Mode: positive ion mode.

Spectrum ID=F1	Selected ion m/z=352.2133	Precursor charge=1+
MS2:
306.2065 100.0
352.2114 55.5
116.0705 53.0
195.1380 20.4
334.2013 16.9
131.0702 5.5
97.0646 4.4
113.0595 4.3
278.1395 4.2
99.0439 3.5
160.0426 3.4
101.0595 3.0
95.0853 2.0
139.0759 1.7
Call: C19H30NO5+; most likely C19H29NO5 as [M+H]+. No structure assigned. (p = 0.93). Retention 175 s.
Annotated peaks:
- 352.2114 C19H30NO5+ (precursor)
- 334.2013 C19H28NO4+ (loss of H2O)
- 306.2065 C18H28NO3+ (loss of CH2O2)
- 278.1395 C15H20NO4+ (loss of C4H10O)
- 195.1380 C12H19O2+ (loss of C7H11NO3)
- 131.0702 C6H11O3+
- 116.0705 C5H10NO2+
- 113.0595 C6H9O2+
- 97.0646 C6H9O+

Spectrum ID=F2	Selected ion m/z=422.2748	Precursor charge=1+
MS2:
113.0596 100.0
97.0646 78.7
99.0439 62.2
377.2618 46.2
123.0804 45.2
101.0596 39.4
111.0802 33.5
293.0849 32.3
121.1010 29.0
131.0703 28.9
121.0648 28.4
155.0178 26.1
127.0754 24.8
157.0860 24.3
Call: C20H40NO8+; most likely C20H36O8 as [M+NH4]+. No structure assigned. (p = 0.95). Retention 190 s.
Annotated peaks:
- 157.0860 C8H13O3+
- 155.0178 C3H7O7+
- 131.0703 C6H11O3+
- 127.0754 C7H11O2+
- 123.0804 C8H11O+
- 121.1010 C9H13+
- 121.0648 C8H9O+
- 113.0596 C6H9O2+
- 111.0802 C7H11O+
- 101.0596 C5H9O2+
- 99.0439 C5H7O2+
- 97.0646 C6H9O+

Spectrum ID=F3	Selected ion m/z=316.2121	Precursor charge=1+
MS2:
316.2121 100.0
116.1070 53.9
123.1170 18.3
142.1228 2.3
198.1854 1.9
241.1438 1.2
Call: C16H30NO5+; most likely C16H29NO5 as [M+H]+. No structure assigned. (p = 0.99). Retention 229 s.
Annotated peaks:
- 316.2121 C16H30NO5+ (precursor)
- 142.1228 C8H16NO+ (loss of C8H14O4)
- 123.1170 C9H15+ (loss of C7H15NO5)
- 116.1070 C6H14NO+
Candidates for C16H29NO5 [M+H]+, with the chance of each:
- CCCON1C(C)(C)CC(OC(=O)CCC(=O)O)CC1(C)C 0.07
- COCCN1C(C)(C)CC(OC(=O)CCC(=O)O)CC1(C)C (in silico) 0.06
- something else 0.87

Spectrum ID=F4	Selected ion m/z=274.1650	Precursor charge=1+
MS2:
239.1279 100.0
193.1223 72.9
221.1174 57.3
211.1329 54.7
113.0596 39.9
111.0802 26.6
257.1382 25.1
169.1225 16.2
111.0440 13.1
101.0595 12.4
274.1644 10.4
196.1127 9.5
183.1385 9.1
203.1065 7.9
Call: The ion is C13H24NO5+. (p = 1.00). Retention 283 s.
Annotated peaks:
- 274.1644 C13H24NO5+ (precursor)
- 257.1382 C13H21O5+ (loss of NH3)
- 239.1279 C13H19O4+ (loss of H2O + NH3)
- 221.1174 C13H17O3+ (loss of 2 H2O + NH3)
- 211.1329 C12H19O3+ (loss of CH5NO2)
- 203.1065 C13H15O2+ (loss of H9NO3)
- 193.1223 C12H17O2+ (loss of CH7NO3)
- 183.1385 C11H19O2+ (loss of C2H5NO3)
- 169.1225 C10H17O2+ (loss of C3H7NO3)
- 113.0596 C6H9O2+ (loss of C7H15NO3)
- 111.0802 C7H11O+ (loss of C6H13NO4)
- 111.0440 C6H7O2+ (loss of C7H17NO3)
- 101.0595 C5H9O2+ (loss of C8H15NO3)

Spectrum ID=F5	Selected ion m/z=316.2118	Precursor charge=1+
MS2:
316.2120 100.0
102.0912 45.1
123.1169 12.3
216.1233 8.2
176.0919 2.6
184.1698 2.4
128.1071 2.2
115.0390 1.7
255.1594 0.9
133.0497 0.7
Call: C16H30NO5+; most likely C16H29NO5 as [M+H]+. No structure assigned. Likely class: Fatty Acyls. (p = 0.89). Retention 292 s.
Annotated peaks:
- 316.2120 C16H30NO5+ (precursor)
- 216.1233 C10H18NO4+ (loss of C6H12O)
- 184.1698 C11H22NO+ (loss of C5H8O4)
- 176.0919 C7H14NO4+ (loss of C9H16O)
- 128.1071 C7H14NO+ (loss of C9H16O4)
- 123.1169 C9H15+ (loss of C7H15NO5)
- 102.0912 C5H12NO+
Candidates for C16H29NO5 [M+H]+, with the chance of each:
- COC(=O)CCC(=O)OCCN1C(C)(C)CC(O)CC1(C)C 0.11
- CC1(C)CC(OC(=O)CCCC(=O)O)CC(C)(C)N1CCO (in silico) 0.03
- COC(=O)CCC(=O)OC1CC(C)(C)N(CCO)C(C)(C)C1 (in silico) 0.03
- something else 0.83

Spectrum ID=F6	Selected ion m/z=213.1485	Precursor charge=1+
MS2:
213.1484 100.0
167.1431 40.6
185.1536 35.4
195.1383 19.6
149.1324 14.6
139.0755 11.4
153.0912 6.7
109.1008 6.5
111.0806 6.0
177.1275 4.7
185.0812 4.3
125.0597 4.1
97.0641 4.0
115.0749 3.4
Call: C12H21O3+; most likely C12H20O3 as [M+H]+. No structure assigned. (p = 0.84). Retention 321 s.
Annotated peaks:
- 213.1484 C12H21O3+ (precursor)
- 195.1383 C12H19O2+ (loss of H2O)
- 185.1536 C11H21O2+ (loss of CO)
- 177.1275 C12H17O+ (loss of 2 H2O)
- 167.1431 C11H19O+ (loss of CH2O2)
- 153.0912 C9H13O2+ (loss of C3H8O)
- 149.1324 C11H17+ (loss of CH2O2 + H2O)
- 139.0755 C8H11O2+ (loss of C4H10O)
- 125.0597 C7H9O2+ (loss of C5H12O)
- 115.0749 C6H11O2+ (loss of C6H10O)
- 111.0806 C7H11O+ (loss of C5H10O2)
- 109.1008 C8H13+ (loss of C4H8O3)
- 97.0641 C6H9O+ (loss of C6H12O2)

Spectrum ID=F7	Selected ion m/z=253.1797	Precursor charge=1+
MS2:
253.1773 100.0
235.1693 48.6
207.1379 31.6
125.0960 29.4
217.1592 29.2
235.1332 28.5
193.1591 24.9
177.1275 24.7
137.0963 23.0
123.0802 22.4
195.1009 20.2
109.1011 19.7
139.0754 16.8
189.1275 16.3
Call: C15H25O3+; most likely C15H24O3 as [M+H]+. No structure assigned. (p = 0.91). Retention 352 s.
Annotated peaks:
- 253.1773 C15H25O3+ (precursor)
- 235.1693 C15H23O2+ (loss of H2O)
- 217.1592 C15H21O+ (loss of 2 H2O)
- 207.1379 C13H19O2+ (loss of C2H6O)
- 195.1009 C11H15O3+ (loss of C4H10)
- 193.1591 C13H21O+ (loss of C2H4O2)
- 189.1275 C13H17O+ (loss of C2H8O2)
- 177.1275 C12H17O+ (loss of C3H8O2)
- 139.0754 C8H11O2+ (loss of C7H14O)
- 137.0963 C9H13O+ (loss of C6H12O2)
- 125.0960 C8H13O+ (loss of C7H12O2)
- 123.0802 C8H11O+ (loss of C7H14O2)
- 109.1011 C8H13+ (loss of C7H12O3)

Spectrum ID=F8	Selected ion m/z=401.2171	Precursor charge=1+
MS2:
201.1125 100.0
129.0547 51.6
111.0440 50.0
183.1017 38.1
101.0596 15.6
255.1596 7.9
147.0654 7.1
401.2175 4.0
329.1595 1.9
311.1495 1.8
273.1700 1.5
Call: The ion is C20H33O8+. (p = 1.00). Retention 434 s.
Annotated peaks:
- 401.2175 C20H33O8+ (precursor)
- 255.1596 C14H23O4+ (loss of C6H10O4)
- 201.1125 C10H17O4+
- 183.1017 C10H15O3+
- 147.0654 C6H11O4+
- 129.0547 C6H9O3+
- 111.0440 C6H7O2+
- 101.0596 C5H9O2+

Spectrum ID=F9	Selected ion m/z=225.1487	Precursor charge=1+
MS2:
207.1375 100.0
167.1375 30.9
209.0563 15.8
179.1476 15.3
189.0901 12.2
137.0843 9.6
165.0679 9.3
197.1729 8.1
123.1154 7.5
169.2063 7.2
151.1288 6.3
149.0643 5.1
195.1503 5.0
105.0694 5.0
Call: The ion is C13H21O3+. (p = 0.90). Retention 454 s.
Annotated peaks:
- 207.1375 C13H19O2+ (loss of H2O)
- 105.0694 C8H9+ (loss of C5H12O3)

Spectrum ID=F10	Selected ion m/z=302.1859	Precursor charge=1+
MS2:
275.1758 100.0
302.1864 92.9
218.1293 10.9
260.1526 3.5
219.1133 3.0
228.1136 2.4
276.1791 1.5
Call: The ion is C17H24N3O2+. (p = 0.98). Retention 470 s.
Annotated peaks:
- 302.1864 C17H24N3O2+ (precursor)
- 275.1758 C16H23N2O2+ (loss of HCN)
- 218.1293 C12H16N3O+ (loss of C5H8O)

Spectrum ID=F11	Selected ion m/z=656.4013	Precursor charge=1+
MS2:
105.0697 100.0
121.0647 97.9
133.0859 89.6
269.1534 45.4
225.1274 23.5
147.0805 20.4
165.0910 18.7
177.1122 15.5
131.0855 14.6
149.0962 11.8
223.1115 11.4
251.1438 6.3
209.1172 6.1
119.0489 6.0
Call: C34H58NO11+; most likely C34H54O11 as [M+NH4]+. No structure assigned. (p = 0.94). Retention 509 s.
Annotated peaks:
- 269.1534 C18H21O2+
- 251.1438 C18H19O+
- 225.1274 C16H17O+
- 223.1115 C16H15O+
- 209.1172 C12H17O3+
- 177.1122 C8H17O4+
- 165.0910 C10H13O2+
- 149.0962 C10H13O+
- 147.0805 C10H11O+
- 133.0859 C6H13O3+
- 131.0855 C10H11+
- 121.0647 C8H9O+
- 119.0489 C8H7O+
- 105.0697 C8H9+
Candidates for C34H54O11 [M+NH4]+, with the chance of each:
- CC(c1ccccc1)c1ccc(OCCOCCOCCOCCOCCOCCOCCOCCOCCOCCO)cc1 (in silico) 0.08
- CC(c1ccccc1)c1ccccc1OCCOCCOCCOCCOCCOCCOCCOCCOCCOCCO (in silico) 0.03
- something else 0.89

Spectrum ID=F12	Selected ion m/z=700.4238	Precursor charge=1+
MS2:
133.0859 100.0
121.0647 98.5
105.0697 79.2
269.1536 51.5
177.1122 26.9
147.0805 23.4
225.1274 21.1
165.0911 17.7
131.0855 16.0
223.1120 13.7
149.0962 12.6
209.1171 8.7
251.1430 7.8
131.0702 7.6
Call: C36H62NO12+; most likely C36H58O12 as [M+NH4]+. No structure assigned. (p = 0.93). Retention 513 s.
Annotated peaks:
- 269.1536 C18H21O2+
- 251.1430 C18H19O+
- 225.1274 C16H17O+
- 223.1120 C16H15O+
- 209.1171 C12H17O3+
- 177.1122 C8H17O4+
- 165.0911 C10H13O2+
- 149.0962 C10H13O+
- 147.0805 C10H11O+
- 133.0859 C6H13O3+
- 131.0855 C10H11+
- 131.0702 C6H11O3+
- 121.0647 C8H9O+
- 105.0697 C8H9+

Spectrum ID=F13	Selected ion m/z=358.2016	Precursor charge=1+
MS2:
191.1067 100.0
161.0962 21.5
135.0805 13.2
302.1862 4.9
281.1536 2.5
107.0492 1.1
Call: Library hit: Bisphenol A diglycidyl ether; C21H24O4; [M+NH4]+; CC(C)(c1ccc(OCC2CO2)cc1)c1ccc(OCC2CO2)cc1. Regioisomers cannot be ruled out by MS2. Class: Benzenoids / Benzene and substituted derivatives. Retention 553 s.
Annotated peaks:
- 281.1536 C19H21O2+ (loss of C2H7NO2)
- 191.1067 C12H15O2+ from *C(C)(C)c1ccc(OCC2CO2)cc1
- 161.0962 C11H13O+ (loss of C10H15NO3)
- 135.0805 C9H11O+
- 107.0492 C7H7O+

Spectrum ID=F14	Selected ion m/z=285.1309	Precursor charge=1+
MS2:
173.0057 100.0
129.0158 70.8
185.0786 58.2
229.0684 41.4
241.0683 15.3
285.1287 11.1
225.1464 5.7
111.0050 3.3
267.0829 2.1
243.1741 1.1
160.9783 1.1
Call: C12H22NaO6+; most likely C12H22O6 as [M+Na]+. No structure assigned. (p = 0.98). Retention 599 s.
Annotated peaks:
- 285.1287 C12H22NaO6+ (precursor)
- 241.0683 C9H14NaO6+ (loss of C3H8)
- 229.0684 C8H14NaO6+ (loss of C4H8)
- 185.0786 C7H14NaO4+ (loss of C5H8O2)
- 173.0057 C4H6NaO6+ (loss of C8H16)
- 129.0158 C3H6NaO4+ (loss of C9H16O2)

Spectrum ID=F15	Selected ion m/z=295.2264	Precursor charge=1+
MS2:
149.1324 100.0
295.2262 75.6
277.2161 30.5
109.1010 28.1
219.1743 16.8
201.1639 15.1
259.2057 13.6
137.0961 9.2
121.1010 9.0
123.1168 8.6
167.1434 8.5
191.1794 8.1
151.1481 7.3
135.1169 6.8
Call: The ion is C18H31O3+. (p = 1.00). Retention 617 s.
Annotated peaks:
- 295.2262 C18H31O3+ (precursor)
- 277.2161 C18H29O2+ (loss of H2O)
- 259.2057 C18H27O+ (loss of 2 H2O)
- 219.1743 C15H23O+ (loss of C3H8O2)
- 201.1639 C15H21+ (loss of C3H10O3)
- 191.1794 C14H23+ (loss of C4H8O3)
- 167.1434 C11H19O+ (loss of C7H12O2)
- 151.1481 C11H19+ (loss of C7H12O3)
- 149.1324 C11H17+ (loss of C7H14O3)
- 137.0961 C9H13O+ (loss of C9H18O2)
- 135.1169 C10H15+ (loss of C8H16O3)
- 123.1168 C9H15+ (loss of C9H16O3)
- 121.1010 C9H13+ (loss of C9H18O3)
- 109.1010 C8H13+ (loss of C10H18O3)

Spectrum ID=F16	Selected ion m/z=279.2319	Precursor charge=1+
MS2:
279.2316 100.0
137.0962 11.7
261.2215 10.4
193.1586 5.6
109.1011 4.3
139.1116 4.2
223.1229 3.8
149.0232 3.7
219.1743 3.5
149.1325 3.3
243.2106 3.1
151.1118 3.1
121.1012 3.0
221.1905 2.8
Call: The ion is C18H31O2+. (p = 1.00). Retention 644 s.
Annotated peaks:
- 279.2316 C18H31O2+ (precursor)
- 261.2215 C18H29O+ (loss of H2O)
- 243.2106 C18H27+ (loss of 2 H2O)
- 221.1905 C15H25O+ (loss of C3H6O)
- 219.1743 C15H23O+ (loss of C3H8O)
- 193.1586 C13H21O+ (loss of C5H10O)
- 151.1118 C10H15O+ (loss of C8H16O)
- 149.1325 C11H17+ (loss of C7H14O2)
- 139.1116 C9H15O+ (loss of C9H16O)
- 137.0962 C9H13O+ (loss of C9H18O)
- 121.1012 C9H13+ (loss of C9H18O2)
- 109.1011 C8H13+ (loss of C10H18O2)

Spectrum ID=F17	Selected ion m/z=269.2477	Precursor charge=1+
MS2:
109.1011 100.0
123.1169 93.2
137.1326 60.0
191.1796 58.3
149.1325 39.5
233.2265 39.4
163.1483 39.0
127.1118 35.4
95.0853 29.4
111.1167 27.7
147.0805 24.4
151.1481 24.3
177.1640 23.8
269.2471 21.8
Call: The ion is C17H33O2+. (p = 1.00). Retention 803 s.
Annotated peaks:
- 269.2471 C17H33O2+ (precursor)
- 233.2265 C17H29+ (loss of 2 H2O)
- 191.1796 C14H23+ (loss of C3H10O2)
- 151.1481 C11H19+ (loss of C6H14O2)
- 137.1326 C10H17+ (loss of C7H16O2)
- 127.1118 C8H15O+ (loss of C9H18O)
- 123.1169 C9H15+ (loss of C8H18O2)
- 111.1167 C8H15+ (loss of C9H18O2)
- 109.1011 C8H13+ (loss of C9H20O2)
- 95.0853 C7H11+ (loss of C10H22O2)

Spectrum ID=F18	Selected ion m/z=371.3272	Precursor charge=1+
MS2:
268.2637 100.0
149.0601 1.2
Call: The ion is C21H43N2O3+. (p = 0.92). Retention 845 s.
Annotated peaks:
- 268.2637 C17H34NO+ (loss of C4H9NO2)

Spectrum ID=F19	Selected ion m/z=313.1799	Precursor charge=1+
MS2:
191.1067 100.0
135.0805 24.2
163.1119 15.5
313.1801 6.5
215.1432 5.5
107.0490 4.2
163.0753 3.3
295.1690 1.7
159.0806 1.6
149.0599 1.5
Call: The ion is C20H25O3+. (p = 1.00). Retention 850 s.
Annotated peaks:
- 313.1801 C20H25O3+ (precursor)
- 215.1432 C15H19O+ (loss of C5H6O2)
- 191.1067 C12H15O2+ (loss of C8H10O)
- 163.1119 C11H15O+ (loss of C9H10O2)
- 135.0805 C9H11O+ (loss of C11H14O2)
- 107.0490 C7H7O+

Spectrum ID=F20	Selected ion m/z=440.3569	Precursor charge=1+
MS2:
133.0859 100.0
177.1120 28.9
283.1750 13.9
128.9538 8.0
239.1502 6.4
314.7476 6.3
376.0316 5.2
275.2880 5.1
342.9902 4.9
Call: C22H50NO7+; most likely C22H46O7 as [M+NH4]+. No structure assigned. Likely class: Organooxygen compounds. (p = 0.95). Retention 880 s.
Annotated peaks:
- 283.1750 C12H27O7+ (loss of C10H23N)
- 177.1120 C8H17O4+
- 133.0859 C6H13O3+
Candidates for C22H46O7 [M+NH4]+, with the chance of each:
- CCCCCCCCCCOCCOCCOCCOCCOCCOCCO 0.48
- CC(C)CCCCCCCOCCOCCOCCOCCOCCOCCO 0.05
- something else 0.47

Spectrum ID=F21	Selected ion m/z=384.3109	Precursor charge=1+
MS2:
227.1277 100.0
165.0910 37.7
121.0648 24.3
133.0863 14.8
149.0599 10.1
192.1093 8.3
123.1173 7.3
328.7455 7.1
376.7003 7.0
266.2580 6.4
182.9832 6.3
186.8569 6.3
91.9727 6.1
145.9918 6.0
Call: C22H42NO4+; most likely C22H38O4 as [M+NH4]+. No structure assigned. Likely class: Benzene and substituted derivatives. (p = 0.91). Retention 912 s.
Annotated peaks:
- 227.1277 C12H19O4+ (loss of C10H23N)
- 165.0910 C10H13O2+
- 149.0599 C9H9O2+
- 123.1173 C9H15+
- 121.0648 C8H9O+

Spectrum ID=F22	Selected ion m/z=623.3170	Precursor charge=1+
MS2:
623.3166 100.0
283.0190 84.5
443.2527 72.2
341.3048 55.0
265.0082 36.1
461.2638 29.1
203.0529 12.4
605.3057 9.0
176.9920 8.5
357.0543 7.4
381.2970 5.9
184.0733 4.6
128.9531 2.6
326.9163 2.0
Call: Lipid LPI 18:0 (C27H53O12P, [M+Na]+); chains and positions are not fixed. (p = 0.93). Retention 1092 s.
Annotated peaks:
- 623.3166 C27H53NaO12P+ (precursor)
- 605.3057 C27H51NaO11P+ (loss of H2O)
- 461.2638 C21H43NaO7P+ (loss of C6H10O5)
- 443.2527 C21H41NaO6P+ (loss of C6H12O6)
- 381.2970 C21H42NaO4+
- 357.0543 C9H19NaO11P+
- 341.3048 C21H41O3+
- 283.0190 C6H13NaO9P+
- 265.0082 C6H11NaO8P+
- 203.0529 C6H12NaO6+
- 176.9920 C3H7NaO5P+

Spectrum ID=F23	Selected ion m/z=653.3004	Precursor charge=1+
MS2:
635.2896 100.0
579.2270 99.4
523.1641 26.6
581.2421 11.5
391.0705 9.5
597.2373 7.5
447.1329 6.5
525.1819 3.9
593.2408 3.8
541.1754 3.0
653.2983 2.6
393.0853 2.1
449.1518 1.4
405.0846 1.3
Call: Best formula C29H48O16 as [M+H]+; not identified further. Retention 1106 s.
Annotated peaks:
- 653.2983 C29H49O16+ (precursor)
- 635.2896 C29H47O15+ (loss of H2O)
- 597.2373 C25H41O16+ (loss of C4H8)
- 581.2421 C25H41O15+ (loss of C4H8O)
- 579.2270 C25H39O15+ (loss of C4H10O)
- 523.1641 C21H31O15+ (loss of C8H18O)
- 447.1329 C15H27O15+
- 391.0705 C11H19O15+

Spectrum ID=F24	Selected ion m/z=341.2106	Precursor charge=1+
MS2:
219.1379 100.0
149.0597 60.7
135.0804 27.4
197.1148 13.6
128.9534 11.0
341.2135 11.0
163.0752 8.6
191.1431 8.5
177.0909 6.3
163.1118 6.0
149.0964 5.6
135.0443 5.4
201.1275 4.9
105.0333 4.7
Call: The ion is C22H29O3+. (p = 1.00). Retention 1113 s.
Annotated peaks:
- 341.2135 C22H29O3+ (precursor)
- 219.1379 C14H19O2+ (loss of C8H10O)
- 201.1275 C14H17O+ (loss of C8H12O2)
- 191.1431 C13H19O+ (loss of C9H10O2)
- 177.0909 C11H13O2+ (loss of C11H16O)
- 163.1118 C11H15O+ (loss of C11H14O2)
- 163.0752 C10H11O2+ (loss of C12H18O)
- 149.0964 C10H13O+ (loss of C12H16O2)
- 149.0597 C9H9O2+ (loss of C13H20O)
- 135.0804 C9H11O+
- 135.0443 C8H7O2+
- 105.0333 C7H5O+

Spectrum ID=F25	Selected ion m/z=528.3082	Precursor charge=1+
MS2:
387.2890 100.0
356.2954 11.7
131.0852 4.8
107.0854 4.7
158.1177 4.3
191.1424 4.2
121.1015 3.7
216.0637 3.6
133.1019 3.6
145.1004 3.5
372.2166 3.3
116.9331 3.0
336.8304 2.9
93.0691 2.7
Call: [M+H]+ of LPE 22:5, C27H46NO7P (rule-based lipid annotation). Retention 1115 s.
Annotated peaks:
- 387.2890 C25H39O3+ (loss of C2H8NO4P)
- 356.2954 C24H38NO+ (loss of C3H9O6P)
- 191.1424 C13H19O+
- 158.1177 C8H16NO2+
- 131.0852 C10H11+
- 107.0854 C8H11+

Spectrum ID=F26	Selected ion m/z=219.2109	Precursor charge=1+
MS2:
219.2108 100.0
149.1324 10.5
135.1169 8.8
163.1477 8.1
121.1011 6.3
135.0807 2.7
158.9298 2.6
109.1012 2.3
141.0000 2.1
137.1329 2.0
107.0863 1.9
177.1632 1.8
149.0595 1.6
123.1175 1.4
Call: The ion is C16H27+. (p = 1.00). Retention 1327 s.
Annotated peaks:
- 219.2108 C16H27+ (precursor)
- 177.1632 C13H21+ (loss of C3H6)
- 163.1477 C12H19+ (loss of C4H8)
- 149.1324 C11H17+ (loss of C5H10)
- 137.1329 C10H17+ (loss of C6H10)
- 135.1169 C10H15+ (loss of C6H12)
- 123.1175 C9H15+ (loss of C7H12)
- 121.1011 C9H13+ (loss of C7H14)
- 109.1012 C8H13+ (loss of C8H14)
- 107.0863 C8H11+ (loss of C8H16)

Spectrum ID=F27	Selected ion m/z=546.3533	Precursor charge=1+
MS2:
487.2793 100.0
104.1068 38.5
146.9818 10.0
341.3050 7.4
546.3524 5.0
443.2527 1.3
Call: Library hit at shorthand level: LPC 18:0 | C26H54NO7P | [M+Na]+. Compound class: lysophosphatidylcholine. Retention 1547 s.
Annotated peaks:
- 546.3524 C26H54NNaO7P+ (precursor)
- 487.2793 C23H45NaO7P+ (loss of C3H9N)
- 443.2527 C21H41NaO6P+ (loss of C5H13NO)
- 341.3050 C21H41O3+
- 146.9818 C2H5NaO4P+
- 104.1068 C5H14NO+

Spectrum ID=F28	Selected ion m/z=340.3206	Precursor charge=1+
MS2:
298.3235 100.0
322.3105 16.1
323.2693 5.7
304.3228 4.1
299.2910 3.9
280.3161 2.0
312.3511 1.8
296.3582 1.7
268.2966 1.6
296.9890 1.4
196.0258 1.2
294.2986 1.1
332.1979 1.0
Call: The ion is C21H42NO2+. (p = 0.96). Retention 1706 s.
Annotated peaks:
- 322.3105 C21H40NO+ (loss of H2O)

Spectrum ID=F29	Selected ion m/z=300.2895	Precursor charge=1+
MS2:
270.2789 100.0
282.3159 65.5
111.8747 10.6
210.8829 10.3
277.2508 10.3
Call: The ion is C18H38NO2+. (p = 1.00). Retention 1728 s.
Annotated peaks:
- 270.2789 C17H36NO+ (loss of CH2O)

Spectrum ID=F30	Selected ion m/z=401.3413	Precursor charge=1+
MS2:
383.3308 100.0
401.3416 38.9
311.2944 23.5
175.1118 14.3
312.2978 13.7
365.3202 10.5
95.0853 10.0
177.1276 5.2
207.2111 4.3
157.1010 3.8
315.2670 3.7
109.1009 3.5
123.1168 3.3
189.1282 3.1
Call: The ion is C27H45O2+. Likely class: Steroids and steroid derivatives. (p = 1.00). Retention 1789 s.
Annotated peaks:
- 401.3416 C27H45O2+ (precursor)
- 383.3308 C27H43O+ (loss of H2O)
- 365.3202 C27H41+ (loss of 2 H2O)
- 311.2944 C20H39O2+ (loss of C7H6)
- 207.2111 C15H27+ (loss of C12H18O2)
- 177.1276 C12H17O+
- 175.1118 C12H15O+
- 95.0853 C7H11+

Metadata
Source: Homo sapiens
MS platform: LTQ Orbitrap Velos
Method: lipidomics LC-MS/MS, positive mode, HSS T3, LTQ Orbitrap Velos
Treatment: mock infection (no virus)
Material: primary lung fibroblasts
Time: 48 h
Dataset: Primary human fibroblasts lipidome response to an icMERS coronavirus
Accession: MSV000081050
